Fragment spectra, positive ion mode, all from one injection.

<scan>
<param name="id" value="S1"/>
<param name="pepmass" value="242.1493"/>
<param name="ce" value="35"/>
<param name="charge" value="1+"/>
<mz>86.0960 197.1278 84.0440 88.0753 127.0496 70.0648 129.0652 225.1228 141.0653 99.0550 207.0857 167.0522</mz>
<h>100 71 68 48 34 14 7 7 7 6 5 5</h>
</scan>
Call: Tentative composition C11H20N3O3+. Retention time: 3.1 min.
Peaks: 70.0648: C4H8N+ (C7H12N2O3 lost) | 84.0440: C4H6NO+ (C7H14N2O2 lost) | 86.0960: C5H12N+ (C6H8N2O3 lost) | 88.0753: C4H10NO+ (C7H10N2O2 lost) | 99.0550: C4H7N2O+ (C7H13NO2 lost) | 127.0496: C5H7N2O2+ (C6H13NO lost) | 129.0652: C5H9N2O2+ (C6H11NO lost) | 141.0653: C6H9N2O2+ (C5H11NO lost) | 197.1278: C10H17N2O2+ (CH3NO lost) | 225.1228: C11H17N2O3+ (NH3 lost)

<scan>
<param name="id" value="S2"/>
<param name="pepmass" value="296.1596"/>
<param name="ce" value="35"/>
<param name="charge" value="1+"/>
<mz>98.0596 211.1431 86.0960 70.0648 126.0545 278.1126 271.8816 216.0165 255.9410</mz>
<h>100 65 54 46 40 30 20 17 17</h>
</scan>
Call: The ion is C14H22N3O4+. Retention time: 3.0 min.
Peaks: 70.0648: C4H8N+ | 86.0960: C5H12N+ | 98.0596: C5H8NO+ (C9H14N2O3 lost) | 126.0545: C6H8NO2+ (C8H14N2O2 lost) | 211.1431: C11H19N2O2+ (C3H3NO2 lost)

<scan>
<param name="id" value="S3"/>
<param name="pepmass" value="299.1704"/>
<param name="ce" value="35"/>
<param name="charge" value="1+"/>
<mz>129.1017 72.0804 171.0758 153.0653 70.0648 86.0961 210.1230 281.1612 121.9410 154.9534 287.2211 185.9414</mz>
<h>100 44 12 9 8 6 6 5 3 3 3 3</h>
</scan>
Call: C13H23N4O4+; most likely C13H22N4O4 as [M+H]+. No structure assigned. Class: Carboxylic acids and derivatives. Retention time: 3.2 min.
Peaks: 70.0648: C4H8N+ | 72.0804: C4H10N+ | 86.0961: C5H12N+ | 129.1017: C6H13N2O+ (C7H10N2O3 lost) | 153.0653: C7H9N2O2+ (C6H14N2O2 lost) | 171.0758: C7H11N2O3+ (C6H12N2O lost) | 210.1230: C10H16N3O2+ (C3H7NO2 lost)

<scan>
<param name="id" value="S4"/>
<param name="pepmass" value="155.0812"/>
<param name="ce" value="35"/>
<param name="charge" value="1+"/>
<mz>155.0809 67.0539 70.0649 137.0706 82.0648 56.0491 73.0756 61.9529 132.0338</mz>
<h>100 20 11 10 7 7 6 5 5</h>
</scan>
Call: The ion is C7H11N2O2+. Possibly formed in the source. Retention time: 3.1 min.
Peaks: 56.0491: C3H6N+ (C4H5NO2 lost) | 67.0539: C5H7+ (C2H4N2O2 lost) | 70.0649: C4H8N+ (C3H3NO2 lost) | 73.0756: C3H9N2+ (C4H2O2 lost) | 82.0648: C5H8N+ (C2H3NO2 lost) | 137.0706: C7H9N2O+ (H2O lost) | 155.0809: precursor

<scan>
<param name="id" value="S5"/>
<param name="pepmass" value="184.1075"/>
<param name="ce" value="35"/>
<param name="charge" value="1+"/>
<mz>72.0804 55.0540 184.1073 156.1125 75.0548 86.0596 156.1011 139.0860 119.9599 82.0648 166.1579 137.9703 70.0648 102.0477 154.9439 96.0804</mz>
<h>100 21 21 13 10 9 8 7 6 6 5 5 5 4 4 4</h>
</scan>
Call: The ion is C8H14N3O2+. Retention time: 3.2 min.
Peaks: 55.0540: C4H7+ (C4H7N3O2 lost) | 70.0648: C4H8N+ (C4H6N2O2 lost) | 72.0804: C4H10N+ (C4H4N2O2 lost) | 75.0548: C2H7N2O+ (C6H7NO lost) | 82.0648: C5H8N+ (C3H6N2O2 lost) | 86.0596: C4H8NO+ (C4H6N2O lost) | 139.0860: C7H11N2O+ (CH3NO lost) | 156.1125: C7H14N3O+ (CO lost) | 184.1073: precursor

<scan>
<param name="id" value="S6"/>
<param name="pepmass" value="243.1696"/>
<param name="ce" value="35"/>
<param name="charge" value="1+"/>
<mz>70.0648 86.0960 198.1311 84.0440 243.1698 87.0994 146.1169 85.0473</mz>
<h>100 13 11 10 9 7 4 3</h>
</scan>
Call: C12H23N2O3+; most likely C12H22N2O3 as [M+H]+. No structure assigned. Retention time: 3.0 min.
Peaks: 70.0648: C4H8N+ (C8H15NO3 lost) | 84.0440: C4H6NO+ (C8H17NO2 lost) | 86.0960: C5H12N+ (C7H11NO3 lost) | 243.1698: precursor

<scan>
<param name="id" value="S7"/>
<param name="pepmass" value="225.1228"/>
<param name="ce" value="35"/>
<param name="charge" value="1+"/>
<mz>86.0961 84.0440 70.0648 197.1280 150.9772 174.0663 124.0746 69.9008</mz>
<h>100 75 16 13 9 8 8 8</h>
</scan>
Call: The ion is C11H17N2O3+. Retention time: 3.1 min.
Peaks: 70.0648: C4H8N+ (C7H9NO3 lost) | 84.0440: C4H6NO+ (C7H11NO2 lost) | 86.0961: C5H12N+ (C6H5NO3 lost) | 124.0746: C7H10NO+ (C4H7NO2 lost) | 197.1280: C10H17N2O2+ (CO lost)

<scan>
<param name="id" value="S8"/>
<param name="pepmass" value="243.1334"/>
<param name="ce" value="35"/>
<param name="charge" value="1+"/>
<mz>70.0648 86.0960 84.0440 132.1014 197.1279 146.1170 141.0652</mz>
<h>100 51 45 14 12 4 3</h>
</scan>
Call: The ion is C11H19N2O4+. Retention time: 3.1 min.
Peaks: 70.0648: C4H8N+ (C7H11NO4 lost) | 84.0440: C4H6NO+ (C7H13NO3 lost) | 86.0960: C5H12N+ (C6H7NO4 lost) | 132.1014: C6H14NO2+ (C5H5NO2 lost) | 146.1170: C7H16NO2+ (C4H3NO2 lost) | 197.1279: C10H17N2O2+ (CH2O2 lost)

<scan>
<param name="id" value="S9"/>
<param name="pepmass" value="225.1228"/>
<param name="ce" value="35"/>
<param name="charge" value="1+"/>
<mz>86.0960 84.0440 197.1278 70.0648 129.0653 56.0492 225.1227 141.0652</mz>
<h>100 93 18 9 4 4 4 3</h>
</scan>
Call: The ion is C11H17N2O3+. Retention time: 3.0 min.
Peaks: 56.0492: C3H6N+ (C8H11NO3 lost) | 70.0648: C4H8N+ (C7H9NO3 lost) | 84.0440: C4H6NO+ (C7H11NO2 lost) | 86.0960: C5H12N+ (C6H5NO3 lost) | 129.0653: C5H9N2O2+ (C6H8O lost) | 197.1278: C10H17N2O2+ (CO lost) | 225.1227: precursor

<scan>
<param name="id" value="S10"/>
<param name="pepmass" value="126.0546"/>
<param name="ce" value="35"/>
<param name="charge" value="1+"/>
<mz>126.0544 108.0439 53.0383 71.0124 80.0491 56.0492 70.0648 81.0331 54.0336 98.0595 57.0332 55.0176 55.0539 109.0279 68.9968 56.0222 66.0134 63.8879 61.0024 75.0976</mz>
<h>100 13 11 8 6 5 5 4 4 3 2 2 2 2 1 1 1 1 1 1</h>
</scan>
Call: The ion is C6H8NO2+. Possibly formed in the source. Retention time: 3.1 min.
Peaks: 53.0383: C4H5+ (C2H3NO2 lost) | 54.0336: C3H4N+ (C3H4O2 lost) | 55.0176: C3H3O+ (C3H5NO lost) | 55.0539: C4H7+ (C2HNO2 lost) | 56.0492: C3H6N+ (C3H2O2 lost) | 57.0332: C3H5O+ (C3H3NO lost) | 68.9968: C3HO2+ (C3H7N lost) | 70.0648: C4H8N+ (C2O2 lost) | 71.0124: C3H3O2+ (C3H5N lost) | 80.0491: C5H6N+ (CH2O2 lost) | 81.0331: C5H5O+ (CH3NO lost) | 98.0595: C5H8NO+ (CO lost) | 108.0439: C6H6NO+ (H2O lost) | 109.0279: C6H5O2+ (NH3 lost) | 126.0544: precursor

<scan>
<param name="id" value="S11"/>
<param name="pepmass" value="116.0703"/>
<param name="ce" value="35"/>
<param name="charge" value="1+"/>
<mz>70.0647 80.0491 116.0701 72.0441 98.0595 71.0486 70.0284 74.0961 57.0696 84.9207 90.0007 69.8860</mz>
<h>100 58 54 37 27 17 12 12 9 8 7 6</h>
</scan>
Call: The ion is C5H10NO2+. Retention time: 3.1 min.
Peaks: 57.0696: C4H9+ (CHNO2 lost) | 70.0284: C3H4NO+ (C2H6O lost) | 70.0647: C4H8N+ (CH2O2 lost) | 71.0486: C4H7O+ (CH3NO lost) | 72.0441: C3H6NO+ (C2H4O lost) | 80.0491: C5H6N+ (2 H2O lost) | 98.0595: C5H8NO+ (H2O lost) | 116.0701: precursor

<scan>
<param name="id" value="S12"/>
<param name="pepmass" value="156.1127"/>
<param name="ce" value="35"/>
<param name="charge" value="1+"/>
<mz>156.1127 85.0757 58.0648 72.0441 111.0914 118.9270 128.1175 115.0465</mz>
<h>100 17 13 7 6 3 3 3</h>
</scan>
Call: The ion is C7H14N3O+. Retention time: 3.0 min.
Peaks: 58.0648: C3H8N+ (C4H6N2O lost) | 72.0441: C3H6NO+ (C4H8N2 lost) | 85.0757: C4H9N2+ (C3H5NO lost) | 111.0914: C6H11N2+ (CH3NO lost) | 128.1175: C6H14N3+ (CO lost) | 156.1127: precursor

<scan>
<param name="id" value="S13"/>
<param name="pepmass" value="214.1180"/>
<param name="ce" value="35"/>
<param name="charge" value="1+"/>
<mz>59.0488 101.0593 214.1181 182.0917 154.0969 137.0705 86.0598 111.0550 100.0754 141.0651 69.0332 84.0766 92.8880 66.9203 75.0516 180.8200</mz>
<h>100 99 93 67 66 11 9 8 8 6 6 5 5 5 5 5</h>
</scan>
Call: C9H16N3O3+; most likely C9H15N3O3 as [M+H]+. No structure assigned. Retention time: 3.0 min.
Peaks: 59.0488: C3H7O+ (C6H9N3O2 lost) | 69.0332: C4H5O+ (C5H11N3O2 lost) | 86.0598: C4H8NO+ (C5H8N2O2 lost) | 100.0754: C5H10NO+ (C4H6N2O2 lost) | 101.0593: C5H9O2+ (C4H7N3O lost) | 111.0550: C5H7N2O+ (C4H9NO2 lost) | 137.0705: C7H9N2O+ (C2H7NO2 lost) | 141.0651: C6H9N2O2+ (C3H7NO lost) | 154.0969: C7H12N3O+ (C2H4O2 lost) | 182.0917: C8H12N3O2+ (CH4O lost) | 214.1181: precursor

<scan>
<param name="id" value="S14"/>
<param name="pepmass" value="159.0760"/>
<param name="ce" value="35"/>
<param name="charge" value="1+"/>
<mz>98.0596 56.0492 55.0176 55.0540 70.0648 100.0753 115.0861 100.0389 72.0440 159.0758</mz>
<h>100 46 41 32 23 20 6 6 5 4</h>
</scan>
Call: The ion is C6H11N2O3+. Retention time: 3.1 min.
Peaks: 55.0176: C3H3O+ (C3H8N2O2 lost) | 55.0540: C4H7+ (C2H4N2O3 lost) | 56.0492: C3H6N+ (C3H5NO3 lost) | 70.0648: C4H8N+ (C2H3NO3 lost) | 72.0440: C3H6NO+ (C3H5NO2 lost) | 98.0596: C5H8NO+ (CH3NO2 lost) | 100.0389: C4H6NO2+ (C2H5NO lost) | 100.0753: C5H10NO+ (CHNO2 lost) | 115.0861: C5H11N2O+ (CO2 lost) | 159.0758: precursor

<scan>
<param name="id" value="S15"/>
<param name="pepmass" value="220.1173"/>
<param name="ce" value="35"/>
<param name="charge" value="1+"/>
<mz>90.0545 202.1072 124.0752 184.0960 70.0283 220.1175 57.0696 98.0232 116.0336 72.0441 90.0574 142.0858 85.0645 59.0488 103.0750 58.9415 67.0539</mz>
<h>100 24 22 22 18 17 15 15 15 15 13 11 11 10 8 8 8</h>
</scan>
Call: pantothenic acid, C9H17NO5, [M+H]+, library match (level 2). SMILES CC(C)(CO)C(O)C(=O)NCCC(=O)O. Retention time: 3.0 min.
Peaks: 57.0696: C4H9+ (C5H9NO5 lost) | 59.0488: C3H7O+ (C6H11NO4 lost) | 67.0539: C5H7+ (C4H11NO5 lost) | 70.0283: C3H4NO+ (C6H14O4 lost) | 72.0441: C3H6NO+ (C6H12O4 lost) | 85.0645: C5H9O+ (C4H9NO4 lost) | 90.0545: C3H8NO2+ (C6H10O3 lost) | 98.0232: C4H4NO2+ (C5H14O3 lost) | 103.0750: C5H11O2+ from *C(O)C(C)(C)CO | 116.0336: C4H6NO3+ from *C(=O)NCCC(=O)O | 124.0752: C7H10NO+ (C2H8O4 lost) | 142.0858: C7H12NO2+ (C2H6O3 lost) | 184.0960: C9H14NO3+ (2 H2O lost) | 202.1072: C9H16NO4+ (H2O lost) | 220.1175: precursor

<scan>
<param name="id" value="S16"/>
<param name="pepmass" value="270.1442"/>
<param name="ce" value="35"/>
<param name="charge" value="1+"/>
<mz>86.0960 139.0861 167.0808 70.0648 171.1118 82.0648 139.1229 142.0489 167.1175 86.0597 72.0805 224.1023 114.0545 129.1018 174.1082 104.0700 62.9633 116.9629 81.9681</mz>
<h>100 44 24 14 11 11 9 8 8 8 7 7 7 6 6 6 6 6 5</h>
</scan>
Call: Tentative composition C12H20N3O4+. Retention time: 3.0 min.
Peaks: 70.0648: C4H8N+ | 72.0805: C4H10N+ (C8H10N2O4 lost) | 82.0648: C5H8N+ (C7H12N2O4 lost) | 86.0597: C4H8NO+ (C8H12N2O3 lost) | 86.0960: C5H12N+ (C7H8N2O4 lost) | 104.0700: C4H10NO2+ (C8H10N2O2 lost) | 114.0545: C5H8NO2+ (C7H12N2O2 lost) | 129.1018: C6H13N2O+ (C6H7NO3 lost) | 139.0861: C7H11N2O+ (C5H9NO3 lost) | 139.1229: C8H15N2+ (C4H5NO4 lost) | 142.0489: C6H8NO3+ (C6H12N2O lost) | 167.0808: C8H11N2O2+ (C4H9NO2 lost) | 167.1175: C9H15N2O+ (C3H5NO3 lost) | 171.1118: C8H15N2O2+ (C4H5NO2 lost) | 224.1023: C10H14N3O3+ (C2H6O lost)

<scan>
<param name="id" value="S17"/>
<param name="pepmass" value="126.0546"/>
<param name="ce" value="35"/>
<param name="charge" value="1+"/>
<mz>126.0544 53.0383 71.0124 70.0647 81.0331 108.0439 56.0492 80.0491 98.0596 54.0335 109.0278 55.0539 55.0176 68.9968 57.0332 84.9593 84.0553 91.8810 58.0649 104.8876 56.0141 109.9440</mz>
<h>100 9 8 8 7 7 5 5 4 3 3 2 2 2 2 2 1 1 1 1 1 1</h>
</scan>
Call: The ion is C6H8NO2+. Possibly formed in the source. Retention time: 3.1 min.
Peaks: 53.0383: C4H5+ (C2H3NO2 lost) | 54.0335: C3H4N+ (C3H4O2 lost) | 55.0176: C3H3O+ (C3H5NO lost) | 55.0539: C4H7+ (C2HNO2 lost) | 56.0492: C3H6N+ (C3H2O2 lost) | 57.0332: C3H5O+ (C3H3NO lost) | 68.9968: C3HO2+ (C3H7N lost) | 70.0647: C4H8N+ (C2O2 lost) | 71.0124: C3H3O2+ (C3H5N lost) | 80.0491: C5H6N+ (CH2O2 lost) | 81.0331: C5H5O+ (CH3NO lost) | 98.0596: C5H8NO+ (CO lost) | 108.0439: C6H6NO+ (H2O lost) | 109.0278: C6H5O2+ (NH3 lost) | 126.0544: precursor

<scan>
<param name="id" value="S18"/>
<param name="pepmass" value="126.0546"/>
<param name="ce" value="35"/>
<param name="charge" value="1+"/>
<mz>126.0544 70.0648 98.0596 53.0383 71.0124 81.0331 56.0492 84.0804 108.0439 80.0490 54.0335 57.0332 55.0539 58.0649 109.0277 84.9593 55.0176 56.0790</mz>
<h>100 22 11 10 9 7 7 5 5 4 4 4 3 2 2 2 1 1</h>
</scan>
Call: The ion is C6H8NO2+. Retention time: 3.0 min.
Peaks: 53.0383: C4H5+ (C2H3NO2 lost) | 54.0335: C3H4N+ (C3H4O2 lost) | 55.0176: C3H3O+ (C3H5NO lost) | 55.0539: C4H7+ (C2HNO2 lost) | 56.0492: C3H6N+ (C3H2O2 lost) | 57.0332: C3H5O+ (C3H3NO lost) | 70.0648: C4H8N+ (C2O2 lost) | 71.0124: C3H3O2+ (C3H5N lost) | 80.0490: C5H6N+ (CH2O2 lost) | 81.0331: C5H5O+ (CH3NO lost) | 98.0596: C5H8NO+ (CO lost) | 108.0439: C6H6NO+ (H2O lost) | 109.0277: C6H5O2+ (NH3 lost) | 126.0544: precursor

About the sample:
Source: Homo sapiens
MS platform: Obitrap ID-X Tribrid
Decomposition stage: Fresh
Time: 2-10 days (fresh, pre-placement)
Method: HILIC, positive ESI, metabolomics
Material: tibial bone
Clinical group: deceased body donor
Project: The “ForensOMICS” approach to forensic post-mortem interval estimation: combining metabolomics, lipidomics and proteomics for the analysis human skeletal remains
